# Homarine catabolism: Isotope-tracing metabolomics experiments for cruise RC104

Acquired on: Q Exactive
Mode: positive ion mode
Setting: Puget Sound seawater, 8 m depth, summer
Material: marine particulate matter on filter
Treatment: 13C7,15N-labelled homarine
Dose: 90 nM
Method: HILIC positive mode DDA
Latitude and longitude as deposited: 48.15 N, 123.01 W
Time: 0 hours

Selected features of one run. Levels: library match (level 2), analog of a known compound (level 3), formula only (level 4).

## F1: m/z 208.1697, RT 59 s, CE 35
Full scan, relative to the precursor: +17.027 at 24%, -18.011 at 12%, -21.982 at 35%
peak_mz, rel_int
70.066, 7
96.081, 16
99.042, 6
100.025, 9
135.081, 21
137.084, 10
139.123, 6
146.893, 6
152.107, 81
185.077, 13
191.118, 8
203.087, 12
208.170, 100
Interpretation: Ion formula C13H22NO+; adduct and structure open.
Possible structures for C13H21NO [M+H]+ (probability): 4-[2-(tert-butylamino)ethyl]-2-methylphenol, Cc1cc(CCNC(C)(C)C)ccc1O: 13% | 4-[3-(tert-butylamino)propyl]phenol, CC(C)(C)NCCCc1ccc(O)cc1: 6% | not listed: 81%

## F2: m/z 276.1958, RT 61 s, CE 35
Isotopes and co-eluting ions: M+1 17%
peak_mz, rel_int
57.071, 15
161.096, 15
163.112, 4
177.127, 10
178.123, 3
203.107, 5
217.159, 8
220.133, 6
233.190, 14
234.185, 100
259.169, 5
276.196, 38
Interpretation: Ion formula C17H26NO2+; adduct and structure open.
Possible structures for C17H25NO2 [M+H]+ (probability): CC(C)(C)c1cc(C2CC(=O)N2)cc(C(C)(C)C)c1O (in silico): 10% | 3-(3,5-ditert-butyl-2-hydroxyphenyl)prop-2-enamide, CC(C)(C)c1cc(C=CC(N)=O)c(O)c(C(C)(C)C)c1: 3% | not listed: 87%

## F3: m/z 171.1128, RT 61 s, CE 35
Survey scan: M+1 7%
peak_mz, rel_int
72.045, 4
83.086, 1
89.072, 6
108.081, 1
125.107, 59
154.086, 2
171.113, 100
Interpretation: Assigned ions: 125.107 C7H13N2+, 89.072 C3H9N2O+, 72.045 C3H6NO+. C8H15N2O2+; most likely C8H14N2O2 as [M+H]+. No structure assigned. Likely class: Carboxylic acids and derivatives.

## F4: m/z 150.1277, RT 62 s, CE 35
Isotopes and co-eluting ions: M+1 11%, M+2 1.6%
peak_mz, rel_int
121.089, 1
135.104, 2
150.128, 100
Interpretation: Ion formula C10H16N+; adduct and structure open.

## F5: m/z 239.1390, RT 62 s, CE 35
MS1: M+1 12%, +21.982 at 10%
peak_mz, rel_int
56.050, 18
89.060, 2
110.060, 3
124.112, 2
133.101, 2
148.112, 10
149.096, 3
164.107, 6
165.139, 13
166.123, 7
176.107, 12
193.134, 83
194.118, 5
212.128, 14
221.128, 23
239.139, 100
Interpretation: Ion formula C12H19N2O3+; adduct and structure open. Likely class: Carboxylic acids and derivatives.

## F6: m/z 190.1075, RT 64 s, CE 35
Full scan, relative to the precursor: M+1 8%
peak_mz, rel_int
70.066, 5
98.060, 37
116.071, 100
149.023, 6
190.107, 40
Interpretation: Ion formula C8H16NO4+; adduct and structure open. Likely class: Carboxylic acids and derivatives.

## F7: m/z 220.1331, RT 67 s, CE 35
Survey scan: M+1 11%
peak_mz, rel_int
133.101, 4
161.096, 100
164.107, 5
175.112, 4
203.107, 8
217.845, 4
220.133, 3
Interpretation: Ion formula C13H18NO2+; adduct and structure open.

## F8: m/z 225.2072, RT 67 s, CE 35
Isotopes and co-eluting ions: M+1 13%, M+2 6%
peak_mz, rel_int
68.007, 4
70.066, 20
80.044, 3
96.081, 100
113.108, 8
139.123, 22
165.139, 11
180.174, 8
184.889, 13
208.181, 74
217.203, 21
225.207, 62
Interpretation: C12H25N4+; most likely C12H24N4 as [M+H]+. No structure assigned.
Possible structures for C12H24N4 [M+H]+ (probability): CC1CC2NC(C)NC3NC(C)CC(N1)C23: 14% | 5,12-dimethyl-1,4,8,11-tetrazacyclotetradeca-4,11-diene, CC1=NCCNCCC(C)=NCCNCC1: 10% | CC1CC2NC(C)CC3NC(C)CC(N1)N32: 4% | not listed: 72%

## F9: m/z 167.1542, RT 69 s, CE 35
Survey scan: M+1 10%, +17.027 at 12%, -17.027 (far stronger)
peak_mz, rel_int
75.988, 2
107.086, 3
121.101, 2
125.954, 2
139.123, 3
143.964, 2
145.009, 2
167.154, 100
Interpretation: Ion formula C10H19N2+; adduct and structure open.

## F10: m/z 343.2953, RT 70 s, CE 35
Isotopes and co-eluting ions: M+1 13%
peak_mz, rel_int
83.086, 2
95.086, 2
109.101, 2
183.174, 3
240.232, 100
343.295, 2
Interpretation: Ion formula C19H39N2O3+; adduct and structure open. Likely class: Carboxylic acids and derivatives.

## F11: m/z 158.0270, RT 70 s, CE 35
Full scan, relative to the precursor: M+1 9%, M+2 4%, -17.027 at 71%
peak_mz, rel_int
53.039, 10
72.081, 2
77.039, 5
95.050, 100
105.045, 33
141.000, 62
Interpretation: Main product ions: 141.000 C6H5O2S+, 95.050 C6H7O+, 77.039 C6H5+, 53.039 C4H5+. Neutral formula C6H7NO2S ([M+H]+); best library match Benzenesulfonamide, SMILES N=S(=O)(O)c1ccccc1.

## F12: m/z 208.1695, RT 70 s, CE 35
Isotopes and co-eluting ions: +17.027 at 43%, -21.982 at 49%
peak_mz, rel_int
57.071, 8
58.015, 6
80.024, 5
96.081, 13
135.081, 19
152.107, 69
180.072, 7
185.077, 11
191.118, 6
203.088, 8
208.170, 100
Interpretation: Ion formula C13H22NO+; adduct and structure open.
Possible structures for C13H21NO [M+H]+ (probability): 4-[2-(tert-butylamino)ethyl]-2-methylphenol, Cc1cc(CCNC(C)(C)C)ccc1O: 13% | 4-[3-(tert-butylamino)propyl]phenol, CC(C)(C)NCCCc1ccc(O)cc1: 6% | not listed: 81%

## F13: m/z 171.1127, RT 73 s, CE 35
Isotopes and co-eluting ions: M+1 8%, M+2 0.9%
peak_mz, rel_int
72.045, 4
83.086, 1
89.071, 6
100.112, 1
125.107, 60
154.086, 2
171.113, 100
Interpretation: Fragment formulas: 125.107 C7H13N2+, 89.071 C3H9N2O+. C8H15N2O2+; most likely C8H14N2O2 as [M+H]+. No structure assigned. Likely class: Carboxylic acids and derivatives.

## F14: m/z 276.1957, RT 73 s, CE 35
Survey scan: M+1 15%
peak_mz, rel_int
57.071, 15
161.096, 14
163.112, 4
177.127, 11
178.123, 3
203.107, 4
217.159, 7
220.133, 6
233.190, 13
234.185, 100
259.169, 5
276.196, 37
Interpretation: Ion formula C17H26NO2+; adduct and structure open.
Possible structures for C17H25NO2 [M+H]+ (probability): CC(C)(C)c1cc(C2CC(=O)N2)cc(C(C)(C)C)c1O (in silico): 10% | 3-(3,5-ditert-butyl-2-hydroxyphenyl)prop-2-enamide, CC(C)(C)c1cc(C=CC(N)=O)c(O)c(C(C)(C)C)c1: 3% | not listed: 87%

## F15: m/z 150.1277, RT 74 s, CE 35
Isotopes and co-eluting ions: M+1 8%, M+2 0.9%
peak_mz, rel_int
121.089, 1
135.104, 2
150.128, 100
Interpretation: Ion formula C10H16N+; adduct and structure open.

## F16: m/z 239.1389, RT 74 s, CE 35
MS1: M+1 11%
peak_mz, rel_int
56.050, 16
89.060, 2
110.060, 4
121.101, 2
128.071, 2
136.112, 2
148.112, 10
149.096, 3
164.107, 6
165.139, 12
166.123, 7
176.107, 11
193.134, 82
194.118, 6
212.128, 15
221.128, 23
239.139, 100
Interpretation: Ion formula C12H19N2O3+; adduct and structure open. Likely class: Carboxylic acids and derivatives.

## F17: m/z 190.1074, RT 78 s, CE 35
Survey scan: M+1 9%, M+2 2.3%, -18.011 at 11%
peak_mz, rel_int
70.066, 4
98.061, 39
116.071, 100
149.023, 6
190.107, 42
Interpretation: Ion formula C8H16NO4+; adduct and structure open. Likely class: Carboxylic acids and derivatives.

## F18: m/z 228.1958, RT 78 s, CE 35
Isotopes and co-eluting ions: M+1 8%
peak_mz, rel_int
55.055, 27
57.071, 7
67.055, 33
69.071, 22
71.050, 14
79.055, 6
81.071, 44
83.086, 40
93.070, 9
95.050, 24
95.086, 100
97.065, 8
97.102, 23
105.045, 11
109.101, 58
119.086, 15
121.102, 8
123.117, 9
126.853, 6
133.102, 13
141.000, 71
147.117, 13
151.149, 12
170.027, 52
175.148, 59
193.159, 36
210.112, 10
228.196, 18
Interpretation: Fragments: 193.159 C13H21O+, 175.148 C13H19+, 109.101 C8H13+, 95.086 C7H11+, 83.086 C6H11+, 81.071 C6H9+. Ion formula C13H26NO2+; adduct and structure open.

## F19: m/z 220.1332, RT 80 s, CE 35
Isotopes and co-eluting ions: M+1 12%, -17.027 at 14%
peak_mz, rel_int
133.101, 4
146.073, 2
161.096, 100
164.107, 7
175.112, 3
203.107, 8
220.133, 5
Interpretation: Ion formula C13H18NO2+; adduct and structure open.

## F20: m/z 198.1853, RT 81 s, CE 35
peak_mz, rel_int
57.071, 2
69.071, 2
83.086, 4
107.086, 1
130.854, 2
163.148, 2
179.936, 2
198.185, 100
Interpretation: Main product ions: 83.086 C6H11+, 69.071 C5H9+, 57.071 C4H9+. Ion formula C12H24NO+; adduct and structure open.
Possible structures (probability): 12-Aminododecanoic acid, NCCCCCCCCCCCC(=O)O as [M+H-H2O]+: 20% | Azacyclotridecan-2-one, O=C1CCCCCCCCCCCN1 as [M+H]+: 6% | 4-(2,2,3-trimethylcyclopentyl)butanamide, CC1CCC(CCCC(N)=O)C1(C)C as [M+H]+: 6% | not listed: 68%

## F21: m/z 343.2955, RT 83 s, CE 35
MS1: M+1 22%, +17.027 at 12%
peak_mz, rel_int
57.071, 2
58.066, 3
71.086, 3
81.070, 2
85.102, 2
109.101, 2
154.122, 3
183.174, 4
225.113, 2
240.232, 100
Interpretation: Ion formula C19H39N2O3+; adduct and structure open. Likely class: Carboxylic acids and derivatives.

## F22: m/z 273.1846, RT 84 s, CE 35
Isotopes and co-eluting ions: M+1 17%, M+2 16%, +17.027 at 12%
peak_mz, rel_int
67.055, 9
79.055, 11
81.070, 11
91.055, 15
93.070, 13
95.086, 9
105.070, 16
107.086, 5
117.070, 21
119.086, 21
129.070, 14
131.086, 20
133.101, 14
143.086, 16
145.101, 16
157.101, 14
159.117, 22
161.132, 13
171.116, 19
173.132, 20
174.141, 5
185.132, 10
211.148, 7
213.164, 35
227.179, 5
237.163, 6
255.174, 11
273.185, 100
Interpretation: Fragment formulas: 213.164 C16H21+, 159.117 C12H15+, 117.070 C9H9+. Ion formula C18H25O2+; adduct and structure open.
